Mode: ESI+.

MsmsSpectrum(title="S1", precursorMz=228.1946, charge="1+", peak_list=[(67.0540,242,"C5H7+ loss of C8H19NO2"),(69.0696,185,"C5H9+ loss of C8H17NO2"),(81.0694,396,"C6H9+ loss of C7H17NO2"),(83.0850,436,"C6H11+ loss of C7H15NO2"),(95.0850,1000,"C7H11+ loss of C6H15NO2"),(97.1007,299,"C7H13+ loss of C6H13NO2"),(109.1006,638,"C8H13+ loss of C5H13NO2"),(133.1004,183,"C10H13+ loss of C3H13NO2"),(175.1472,625,"C13H19+ loss of 2 H2O + NH3"),(193.1577,285,"C13H21O+ loss of H2O + NH3")])
Assignment: The ion is C13H26NO2+. Observed at 9.8 min.

MsmsSpectrum(title="S2", precursorMz=342.2621, charge="1+", peak_list=[(71.0852,384,"C5H11+"),(81.0695,404,"C6H9+"),(83.0851,366,"C6H11+"),(99.0799,610,"C6H11O+"),(133.1005,324,"C10H13+"),(177.1266,338,"C12H17O+ loss of C7H19NO3"),(189.1112,497,"C9H17O4+ loss of C10H19N"),(257.1888,302,"C18H25O+ loss of CH11NO3"),(275.1993,1000,"C18H27O2+ loss of CH9NO2"),(307.2254,386,"C19H31O3+ loss of H2O + NH3")])
Assignment: The ion is C19H36NO4+. Observed at 9.8 min.

MsmsSpectrum(title="S3", precursorMz=299.2200, charge="1+", peak_list=[(85.1007,384,"C6H13+"),(93.0693,278,"C7H9+"),(113.0954,997,"C7H13O+ loss of C10H18O3"),(119.0849,163,"C9H11+ loss of C8H20O4"),(133.1004,147,"C10H13+ loss of C7H18O4"),(203.1783,253,"C15H23+ loss of C2H8O4"),(221.1886,1000,"C15H25O+ loss of C2H6O3"),(249.1835,590,"C16H25O2+ loss of CH6O2"),(267.1942,180,"C16H27O3+ loss of CH4O"),(281.2098,169,"C17H29O3+ loss of H2O")])
Assignment: Ion C17H31O4+, likely [M+H]+ of C17H30O4; structure open. Observed at 9.8 min.

MsmsSpectrum(title="S4", precursorMz=316.2465, charge="1+", peak_list=[(85.1007,205,"C6H13+"),(93.0694,139,"C7H9+"),(113.0954,645,"C7H13O+"),(137.0954,98,"C9H13O+ loss of C8H21NO3"),(169.1214,121,"C10H17O2+ loss of C7H17NO2"),(203.1785,183,"C15H23+ loss of C2H11NO4"),(221.1887,1000,"C15H25O+ loss of C2H9NO3"),(249.1834,710,"C16H25O2+ loss of CH9NO2"),(267.1938,365,"C16H27O3+ loss of CH7NO"),(281.2097,390,"C17H29O3+ loss of H2O + NH3")])
Assignment: The ion is C17H34NO4+. Observed at 9.8 min.

MsmsSpectrum(title="S5", precursorMz=366.2985, charge="1+", peak_list=[(81.0694,228,"C6H9+"),(95.0850,332,"C7H11+"),(99.0799,185,"C6H11O+"),(109.1005,202,"C8H13+"),(137.0954,202,"C9H13O+"),(151.1109,867,"C10H15O+"),(233.1888,358,"C16H25O+ loss of C6H15NO2"),(331.2612,909,"C22H35O2+ loss of H2O + NH3"),(348.2877,673,"C22H38NO2+ loss of H2O"),(349.2716,1000,"C22H37O3+ loss of NH3")])
Assignment: The ion is C22H40NO3+. Observed at 9.9 min.

MsmsSpectrum(title="S6", precursorMz=316.2466, charge="1+", peak_list=[(57.0699,141,"C4H9+"),(79.0538,132,"C6H7+"),(127.1110,236,"C8H15O+ loss of C9H19NO3"),(147.1159,154,"C11H15+ loss of C6H19NO4"),(183.1370,199,"C11H19O2+ loss of C6H15NO2"),(203.1784,166,"C15H23+ loss of C2H11NO4"),(221.1886,561,"C15H25O+ loss of C2H9NO3"),(249.1835,1000,"C16H25O2+ loss of CH9NO2"),(267.1939,617,"C16H27O3+ loss of CH7NO"),(281.2096,379,"C17H29O3+ loss of H2O + NH3")])
Assignment: The ion is C17H34NO4+. Observed at 9.9 min.

MsmsSpectrum(title="S7", precursorMz=307.2252, charge="1+", peak_list=[(67.0540,234,"C5H7+"),(81.0695,372,"C6H9+"),(93.0694,274,"C7H9+"),(95.0850,313,"C7H11+"),(107.0850,234,"C8H11+"),(109.0642,235,"C7H9O+ loss of C12H22O2"),(133.1005,236,"C10H13+ loss of C9H18O3"),(163.1107,226,"C11H15O+ loss of C8H16O2"),(275.1992,1000,"C18H27O2+ loss of CH4O"),(307.2252,695,"precursor")])
Assignment: The ion is C19H31O3+. Observed at 9.8 min.

MsmsSpectrum(title="S8", precursorMz=327.2513, charge="1+", peak_list=[(81.0694,792,"C6H9+"),(93.0694,329,"C7H9+"),(95.0850,490,"C7H11+"),(99.0798,384),(121.1005,444,"C9H13+"),(147.1160,922,"C11H15+ loss of C8H20O4"),(165.1265,1000,"C11H17O+ loss of C8H18O3"),(263.1628,746),(277.2146,414,"C18H29O2+ loss of CH6O2"),(295.1890,340)])
Assignment: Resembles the [M+H-H2O]+ spectrum of FA 18:1;O methyl ester (m/z 295.2632); the precursor differs by +O2. Ion formula C19H35O4+. Treat the relationship as a lead only. Observed at 9.9 min.

MsmsSpectrum(title="S9", precursorMz=368.3140, charge="1+", peak_list=[(67.0540,140,"C5H7+"),(81.0694,235,"C6H9+"),(95.0850,206,"C7H11+"),(98.0959,227),(109.1007,140,"C8H13+"),(144.1011,1000),(268.2257,453,"C16H30NO2+ loss of C6H12O"),(333.2765,645,"C22H37O2+ loss of H2O + NH3"),(350.3035,238,"C22H40NO2+ loss of H2O"),(351.2869,416,"C22H39O3+ loss of NH3")])
Assignment: The ion is C22H42NO3+. Observed at 9.9 min.

MsmsSpectrum(title="S10", precursorMz=323.2198, charge="1+", peak_list=[(81.0694,346,"C6H9+"),(95.0849,261,"C7H11+"),(111.0434,267,"C6H7O2+"),(113.0590,467,"C6H9O2+"),(181.1213,278,"C11H17O2+ loss of C8H14O2"),(227.1263,285,"C12H19O4+ loss of C7H12"),(273.1833,411,"C18H25O2+ loss of CH6O2"),(291.1937,1000,"C18H27O3+ loss of CH4O"),(305.2099,341,"C19H29O3+ loss of H2O"),(323.2183,272,"precursor")])
Assignment: The ion is C19H31O4+. Observed at 9.8 min.

MsmsSpectrum(title="S11", precursorMz=286.2361, charge="1+", peak_list=[(57.0699,275,"C4H9+"),(71.0852,156,"C5H11+"),(81.0694,108,"C6H9+"),(107.0849,94,"C8H11+ loss of C8H21NO3"),(127.1110,277,"C8H15O+ loss of C8H17NO2"),(141.1267,349,"C9H17O+ loss of C7H15NO2"),(215.1781,99,"C16H23+ loss of H9NO3"),(233.1885,248,"C16H25O+ loss of 2 H2O + NH3"),(251.1991,1000,"C16H27O2+ loss of H2O + NH3"),(269.2096,467,"C16H29O3+ loss of NH3")])
Assignment: The ion is C16H32NO3+. Observed at 9.8 min.

MsmsSpectrum(title="S12", precursorMz=305.2094, charge="1+", peak_list=[(91.0537,213,"C7H7+"),(119.0848,223,"C9H11+ loss of C10H18O3"),(131.0848,182,"C10H11+ loss of C9H18O3"),(133.1004,166,"C10H13+ loss of C9H16O3"),(145.1003,158,"C11H13+ loss of C8H16O3"),(161.0950,233,"C11H13O+ loss of C8H16O2"),(245.1886,216,"C17H25O+ loss of C2H4O2"),(255.1725,179,"C18H23O+ loss of CH6O2"),(273.1833,1000,"C18H25O2+ loss of CH4O"),(305.2103,653,"precursor")])
Assignment: The ion is C19H29O3+. Observed at 9.8 min.
Chance of each structure for C19H28O3 [M+H]+: CCC=CC=C1C(=O)C=CC1CCCCCCCC(=O)OC: 0.21 | other: 0.79

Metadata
Source given for the study: environmental samples
Method: laboratory 30
Material: algae extract
Extract: PPL solid-phase extraction
Title: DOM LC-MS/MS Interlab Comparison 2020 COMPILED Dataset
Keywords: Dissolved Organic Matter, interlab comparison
